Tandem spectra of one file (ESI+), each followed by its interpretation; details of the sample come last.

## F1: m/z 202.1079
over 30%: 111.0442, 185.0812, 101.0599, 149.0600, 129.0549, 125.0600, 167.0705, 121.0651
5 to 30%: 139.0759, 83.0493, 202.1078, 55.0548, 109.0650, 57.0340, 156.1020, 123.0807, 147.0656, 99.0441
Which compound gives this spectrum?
Composition C9H16NO4+; not identified further. Elutes at 66 s.
Peaks: 55.0548 C4H7+; 57.0340 C3H5O+; 83.0493 C5H7O+; 99.0441 C5H7O2+; 101.0599 C5H9O2+; 109.0650 C7H9O+ loss of C2H7NO3; 111.0442 C6H7O2+ loss of C3H9NO2; 121.0651 C8H9O+ loss of CH7NO3; 123.0807 C8H11O+ loss of CH5NO3; 125.0600 C7H9O2+ loss of C2H7NO2; 129.0549 C6H9O3+ loss of C3H7NO; 139.0759 C8H11O2+ loss of CH5NO2; 147.0656 C6H11O4+ loss of C3H5N; 149.0600 C9H9O2+ loss of 2 H2O + NH3; 156.1020 C8H14NO2+ loss of CH2O2; 167.0705 C9H11O3+ loss of H2O + NH3; 185.0812 C9H13O4+ loss of NH3; 202.1078 C9H16NO4+ (precursor)

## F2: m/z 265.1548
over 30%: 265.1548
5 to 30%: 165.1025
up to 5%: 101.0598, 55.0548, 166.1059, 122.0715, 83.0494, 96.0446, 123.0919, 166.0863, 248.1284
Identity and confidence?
Composition C14H21N2O3+; not identified further. Elutes at 62 s.
Peaks: 55.0548 C4H7+; 83.0494 C5H7O+; 96.0446 C5H6NO+; 101.0598 C5H9O2+; 123.0919 C7H11N2+; 165.1025 C9H13N2O+; 166.0863 C9H12NO2+ loss of C5H9NO; 248.1284 C14H18NO3+ loss of NH3; 265.1548 C14H21N2O3+ (precursor)

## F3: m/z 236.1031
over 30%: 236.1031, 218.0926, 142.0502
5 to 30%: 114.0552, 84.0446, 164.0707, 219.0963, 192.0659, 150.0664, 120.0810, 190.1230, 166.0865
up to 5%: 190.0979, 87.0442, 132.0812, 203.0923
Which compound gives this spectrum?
C11H14N3O3+; most likely C11H13N3O3 as [M+H]+. No structure assigned. Elutes at 66 s.
Ranked candidates for C11H13N3O3 [M+H]+: 0.17 4-[(2-oxo-1,3-dihydrobenzimidazol-5-yl)amino]butanoic acid, O=C(O)CCCNc1ccc2[nH]c(=O)[nH]c2c1; 0.83 none of these
Peaks: 84.0446 C4H6NO+; 87.0442 C4H7O2+; 114.0552 C5H8NO2+; 120.0810 C8H10N+; 132.0812 C9H10N+; 142.0502 C6H8NO3+ loss of C5H6N2; 150.0664 C7H8N3O+ loss of C4H6O2; 164.0707 C9H10NO2+ loss of C2H4N2O; 166.0865 C9H12NO2+ loss of C2H2N2O; 190.0979 C10H12N3O+ loss of CH2O2; 192.0659 C10H10NO3+ loss of CH4N2; 218.0926 C11H12N3O2+ loss of H2O; 236.1031 C11H14N3O3+ (precursor)

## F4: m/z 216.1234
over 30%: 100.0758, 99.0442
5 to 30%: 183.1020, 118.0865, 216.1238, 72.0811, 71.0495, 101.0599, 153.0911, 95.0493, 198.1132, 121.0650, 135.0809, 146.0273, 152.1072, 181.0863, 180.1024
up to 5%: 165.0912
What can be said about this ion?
Composition C10H18NO4+; not identified further. Elutes at 67 s.
Peaks: 71.0495 C4H7O+; 72.0811 C4H10N+; 95.0493 C6H7O+; 99.0442 C5H7O2+; 100.0758 C5H10NO+; 101.0599 C5H9O2+; 118.0865 C5H12NO2+ loss of C5H6O2; 121.0650 C8H9O+ loss of C2H9NO3; 135.0809 C9H11O+ loss of CH7NO3; 152.1072 C9H14NO+ loss of CH2O2 + H2O; 153.0911 C9H13O2+ loss of CH5NO2; 180.1024 C10H14NO2+ loss of 2 H2O; 181.0863 C10H13O3+ loss of H2O + NH3; 198.1132 C10H16NO3+ loss of H2O; 216.1238 C10H18NO4+ (precursor)

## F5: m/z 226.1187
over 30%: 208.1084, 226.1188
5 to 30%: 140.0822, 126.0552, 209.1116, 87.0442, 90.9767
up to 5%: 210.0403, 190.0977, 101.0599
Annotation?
C10H16N3O3+; most likely C10H15N3O3 as [M+H]+. No structure assigned. Elutes at 76 s.
Peaks: 87.0442 C4H7O2+; 101.0599 C5H9O2+; 126.0552 C6H8NO2+; 140.0822 C6H10N3O+ loss of C4H6O2; 190.0977 C10H12N3O+ loss of 2 H2O; 208.1084 C10H14N3O2+ loss of H2O; 226.1188 C10H16N3O3+ (precursor)

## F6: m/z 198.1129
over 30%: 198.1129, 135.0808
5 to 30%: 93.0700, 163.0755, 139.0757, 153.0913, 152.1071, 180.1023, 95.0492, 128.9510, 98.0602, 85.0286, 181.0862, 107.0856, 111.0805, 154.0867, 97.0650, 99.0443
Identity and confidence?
Composition C10H16NO3+; not identified further. Elutes at 76 s.
Peaks: 85.0286 C4H5O2+; 93.0700 C7H9+; 95.0492 C6H7O+; 97.0650 C6H9O+; 98.0602 C5H8NO+; 99.0443 C5H7O2+ loss of C5H9NO; 107.0856 C8H11+ loss of C2H5NO3; 111.0805 C7H11O+ loss of C3H5NO2; 135.0808 C9H11O+ loss of CH5NO2; 139.0757 C8H11O2+ loss of C2H5NO; 152.1071 C9H14NO+ loss of CH2O2; 153.0913 C9H13O2+ loss of CH3NO; 154.0867 C8H12NO2+ loss of C2H4O; 163.0755 C10H11O2+ loss of H2O + NH3; 180.1023 C10H14NO2+ loss of H2O; 181.0862 C10H13O3+ loss of NH3; 198.1129 C10H16NO3+ (precursor)

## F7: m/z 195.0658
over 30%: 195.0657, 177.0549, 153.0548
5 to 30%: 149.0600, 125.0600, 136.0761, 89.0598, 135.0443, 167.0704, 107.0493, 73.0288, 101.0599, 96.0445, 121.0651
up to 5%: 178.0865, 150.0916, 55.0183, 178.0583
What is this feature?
C10H11O4+; most likely C10H10O4 as [M+H]+. No structure assigned. Elutes at 66 s.
Peaks: 55.0183 C3H3O+; 73.0288 C3H5O2+; 107.0493 C7H7O+ loss of C3H4O3; 121.0651 C8H9O+ loss of C2H2O3; 125.0600 C7H9O2+ loss of C3H2O2; 135.0443 C8H7O2+ loss of C2H4O2; 149.0600 C9H9O2+ loss of CH2O2; 153.0548 C8H9O3+ loss of C2H2O; 167.0704 C9H11O3+ loss of CO; 177.0549 C10H9O3+ loss of H2O; 195.0657 C10H11O4+ (precursor)

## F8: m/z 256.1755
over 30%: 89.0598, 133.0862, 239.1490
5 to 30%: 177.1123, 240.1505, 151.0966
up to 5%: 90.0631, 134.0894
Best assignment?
[M+NH4]+ of C10H22O6: pentaethylene glycol, OCCOCCOCCOCCOCCO. Elutes at 61 s.
Ranked candidates for C10H22O6 [M+NH4]+: 0.91 pentaethylene glycol, OCCOCCOCCOCCOCCO; 0.09 none of these
Peaks: 89.0598 C4H9O2+ from *CCOCCO; 133.0862 C6H13O3+ from *CCOCCOCCO; 151.0966 C6H15O4+ from *OCCOCCOCCO; 177.1123 C8H17O4+ from *CCOCCOCCOCCO; 239.1490 C10H23O6+ loss of NH3

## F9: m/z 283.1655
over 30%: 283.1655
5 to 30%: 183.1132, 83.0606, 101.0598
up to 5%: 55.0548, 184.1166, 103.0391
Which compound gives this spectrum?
Ion formula probably C14H23N2O4+. Elutes at 73 s.
Ranked candidates for C14H23N2O4 [M]+: 0.16 Cc1n(CCCCC(=O)O)cc[n+]1CCCCC(=O)O (in silico); 0.84 none of these
Peaks: 55.0548 C4H7+; 83.0606 C4H7N2+; 101.0598 C5H9O2+; 103.0391 C4H7O3+; 183.1132 C9H15N2O2+; 283.1655 C14H23N2O4+ (precursor)

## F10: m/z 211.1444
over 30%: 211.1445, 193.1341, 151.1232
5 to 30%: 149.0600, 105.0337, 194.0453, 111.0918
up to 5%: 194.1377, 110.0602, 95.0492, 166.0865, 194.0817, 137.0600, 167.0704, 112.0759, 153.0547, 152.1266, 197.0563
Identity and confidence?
C11H19N2O2+; most likely C11H18N2O2 as [M+H]+. No structure assigned. Elutes at 76 s.
Peaks: 95.0492 C6H7O+; 105.0337 C7H5O+; 110.0602 C6H8NO+; 111.0918 C6H11N2+; 112.0759 C6H10NO+ loss of C5H9NO; 137.0600 C8H9O2+ loss of C3H10N2; 151.1232 C9H15N2+ loss of C2H4O2; 166.0865 C9H12NO2+ loss of C2H7N; 193.1341 C11H17N2O+ loss of H2O; 211.1445 C11H19N2O2+ (precursor)

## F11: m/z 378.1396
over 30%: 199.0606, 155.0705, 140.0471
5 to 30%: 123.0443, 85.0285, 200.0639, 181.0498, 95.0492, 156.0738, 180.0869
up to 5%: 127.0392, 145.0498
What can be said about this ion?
Glucosyringic acid, COc1cc(C(=O)O)cc(OC)c1OC1OC(CO)C(O)C(O)C1O or a close isomer (C15H20O10, [M+NH4]+). Class: Tannins. Elutes at 61 s.
Ranked candidates for C15H20O10 [M+NH4]+: 0.40 Glucosyringic acid, COc1cc(C(=O)O)cc(OC)c1OC1OC(CO)C(O)C(O)C1O; 0.12 Benzoic acid + 1O, 2MeO, O-Hex, COc1cc(C(=O)OC2OC(CO)C(O)C(O)C2O)cc(OC)c1O; 0.48 none of these
Peaks: 85.0285 C4H5O2+; 95.0492 C6H7O+; 123.0443 C7H7O2+; 127.0392 C6H7O3+; 140.0471 C7H8O3+•; 145.0498 C6H9O4+; 155.0705 C8H11O3+; 180.0869 C6H14NO5+; 181.0498 C9H9O4+; 199.0606 C9H11O5+

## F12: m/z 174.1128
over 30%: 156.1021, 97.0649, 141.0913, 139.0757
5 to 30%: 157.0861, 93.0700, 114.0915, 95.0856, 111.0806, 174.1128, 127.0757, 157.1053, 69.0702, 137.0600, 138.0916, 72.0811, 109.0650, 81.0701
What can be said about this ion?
Composition C8H16NO3+; not identified further. Elutes at 77 s.
Peaks: 69.0702 C5H9+; 72.0811 C4H10N+; 81.0701 C6H9+ loss of C2H7NO3; 93.0700 C7H9+ loss of CH7NO3; 95.0856 C7H11+ loss of CH5NO3; 97.0649 C6H9O+ loss of C2H7NO2; 109.0650 C7H9O+ loss of CH7NO2; 111.0806 C7H11O+ loss of CH5NO2; 114.0915 C6H12NO+ loss of C2H4O2; 127.0757 C7H11O2+ loss of CH5NO; 138.0916 C8H12NO+ loss of 2 H2O; 139.0757 C8H11O2+ loss of H2O + NH3; 156.1021 C8H14NO2+ loss of H2O; 157.0861 C8H13O3+ loss of NH3; 174.1128 C8H16NO3+ (precursor)

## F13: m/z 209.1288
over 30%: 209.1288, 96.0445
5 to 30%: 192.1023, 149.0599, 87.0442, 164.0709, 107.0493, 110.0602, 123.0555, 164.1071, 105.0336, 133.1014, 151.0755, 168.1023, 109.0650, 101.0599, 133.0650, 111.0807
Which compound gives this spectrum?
Ion formula probably C11H17N2O2+. Elutes at 65 s.
Peaks: 87.0442 C4H7O2+; 96.0445 C5H6NO+; 101.0599 C5H9O2+; 105.0336 C7H5O+; 107.0493 C7H7O+; 109.0650 C7H9O+; 110.0602 C6H8NO+ loss of C5H9NO; 111.0807 C7H11O+ loss of C4H6N2O; 123.0555 C6H7N2O+ loss of C5H10O; 133.0650 C9H9O+ loss of C2H8N2O; 133.1014 C10H13+ loss of CH4N2O2; 149.0599 C9H9O2+ loss of C2H8N2; 151.0755 C9H11O2+ loss of C2H6N2; 164.0709 C9H10NO2+ loss of C2H7N; 164.1071 C10H14NO+ loss of CH3NO; 168.1023 C9H14NO2+ loss of C2H3N; 192.1023 C11H14NO2+ loss of NH3; 209.1288 C11H17N2O2+ (precursor)

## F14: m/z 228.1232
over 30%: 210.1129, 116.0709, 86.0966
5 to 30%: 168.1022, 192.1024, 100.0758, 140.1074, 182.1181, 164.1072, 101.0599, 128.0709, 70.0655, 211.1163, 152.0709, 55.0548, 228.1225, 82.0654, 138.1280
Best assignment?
Composition C11H18NO4+; not identified further. Elutes at 63 s.
Peaks: 55.0548 C4H7+; 70.0655 C4H8N+; 82.0654 C5H8N+; 86.0966 C5H12N+; 100.0758 C5H10NO+; 101.0599 C5H9O2+; 116.0709 C5H10NO2+; 128.0709 C6H10NO2+; 138.1280 C9H16N+ loss of C2H2O4; 140.1074 C8H14NO+ loss of C3H4O3; 152.0709 C8H10NO2+ loss of C3H8O2; 164.1072 C10H14NO+ loss of CH2O2 + H2O; 168.1022 C9H14NO2+ loss of C2H4O2; 182.1181 C10H16NO2+ loss of CH2O2; 192.1024 C11H14NO2+ loss of 2 H2O; 210.1129 C11H16NO3+ loss of H2O; 228.1225 C11H18NO4+ (precursor)

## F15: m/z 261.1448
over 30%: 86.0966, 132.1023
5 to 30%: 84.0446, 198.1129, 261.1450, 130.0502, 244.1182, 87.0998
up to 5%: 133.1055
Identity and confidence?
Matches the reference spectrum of gamma-Glutamylleucine. Formula C11H20N2O5, ion [M+H]+, structure CC(C)CC(N=C(O)CCC(N)C(=O)O)C(=O)O. No standard was run, so an isomer is possible. Belongs to Carboxylic acids and derivatives. Elutes at 63 s.
Peaks: 84.0446 C4H6NO+; 86.0966 C5H12N+; 130.0502 C5H8NO3+; 132.1023 C6H14NO2+; 198.1129 C10H16NO3+ loss of CH5NO2; 244.1182 C11H18NO5+ loss of NH3; 261.1450 C11H21N2O5+ (precursor)

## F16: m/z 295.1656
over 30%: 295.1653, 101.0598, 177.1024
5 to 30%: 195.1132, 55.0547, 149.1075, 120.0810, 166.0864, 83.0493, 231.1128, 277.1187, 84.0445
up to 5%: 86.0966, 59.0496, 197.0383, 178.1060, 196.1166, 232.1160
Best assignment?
Composition C15H23N2O4+; not identified further. Elutes at 75 s.
Peaks: 55.0547 C4H7+; 59.0496 C3H7O+; 83.0493 C5H7O+; 84.0445 C4H6NO+; 86.0966 C5H12N+; 101.0598 C5H9O2+; 120.0810 C8H10N+; 149.1075 C9H13N2+; 166.0864 C9H12NO2+; 177.1024 C10H13N2O+; 195.1132 C10H15N2O2+; 231.1128 C13H15N2O2+ loss of C2H8O2; 295.1653 C15H23N2O4+ (precursor)

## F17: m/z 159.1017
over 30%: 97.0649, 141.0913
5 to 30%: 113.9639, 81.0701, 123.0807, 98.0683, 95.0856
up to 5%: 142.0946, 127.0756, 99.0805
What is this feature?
C8H15O3+; most likely C8H14O3 as [M+H]+. No structure assigned. Elutes at 72 s.
Peaks: 81.0701 C6H9+ loss of C2H6O3; 95.0856 C7H11+ loss of CH2O2 + H2O; 97.0649 C6H9O+ loss of C2H6O2; 99.0805 C6H11O+ loss of C2H4O2; 123.0807 C8H11O+ loss of 2 H2O; 127.0756 C7H11O2+ loss of CH4O; 141.0913 C8H13O2+ loss of H2O

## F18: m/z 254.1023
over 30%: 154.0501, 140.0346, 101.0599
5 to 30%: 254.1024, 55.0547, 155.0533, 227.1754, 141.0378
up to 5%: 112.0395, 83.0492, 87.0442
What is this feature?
Composition C12H16NO5+; not identified further. Elutes at 74 s.
Peaks: 55.0547 C4H7+; 83.0492 C5H7O+; 87.0442 C4H7O2+; 101.0599 C5H9O2+; 112.0395 C5H6NO2+; 140.0346 C6H6NO3+; 154.0501 C7H8NO3+; 254.1024 C12H16NO5+ (precursor)

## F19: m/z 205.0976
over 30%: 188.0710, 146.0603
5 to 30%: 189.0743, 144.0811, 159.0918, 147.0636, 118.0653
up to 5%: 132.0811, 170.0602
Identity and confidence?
[M+H]+ of Tryptophan (C11H12N2O2); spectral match. NC(Cc1c[nH]c2ccccc12)C(=O)O Ambiguous: O=C(O)CNCc1c[nH]c2ccccc12 fits too. Compound class: Organoheterocyclic compounds / Indoles and derivatives. Elutes at 65 s.
Peaks: 118.0653 C8H8N+ loss of C3H5NO2; 132.0811 C9H10N+ loss of C2H3NO2; 144.0811 C10H10N+ loss of CH3NO2; 146.0603 C9H8NO+ loss of C2H5NO; 159.0918 C10H11N2+ loss of CH2O2; 170.0602 C11H8NO+ loss of H2O + NH3; 188.0710 C11H10NO2+ loss of NH3

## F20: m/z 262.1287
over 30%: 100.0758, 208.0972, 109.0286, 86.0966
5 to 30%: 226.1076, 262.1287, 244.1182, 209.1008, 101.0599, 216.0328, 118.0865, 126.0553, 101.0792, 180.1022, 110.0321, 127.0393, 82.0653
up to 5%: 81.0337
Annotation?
C11H20NO6+; most likely C11H19NO6 as [M+H]+. No structure assigned. Elutes at 68 s.
Ranked candidates for C11H19NO6 [M+H]+: 0.14 CC(O)(CC(=O)O)CC(=O)NCCCCC(=O)O (in silico); 0.86 none of these
Peaks: 81.0337 C5H5O+; 82.0653 C5H8N+; 86.0966 C5H12N+; 100.0758 C5H10NO+; 101.0599 C5H9O2+; 109.0286 C6H5O2+; 118.0865 C5H12NO2+; 126.0553 C6H8NO2+; 127.0393 C6H7O3+; 180.1022 C10H14NO2+ loss of CH6O4; 208.0972 C11H14NO3+ loss of 3 H2O; 226.1076 C11H16NO4+ loss of 2 H2O; 244.1182 C11H18NO5+ loss of H2O; 262.1287 C11H20NO6+ (precursor)

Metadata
Organism: Homo sapiens
Instrument: Q Exactive
Study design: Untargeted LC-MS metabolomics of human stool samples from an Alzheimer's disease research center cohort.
Material: stool
Data set: U19 Stanford ADRC Samples
Repository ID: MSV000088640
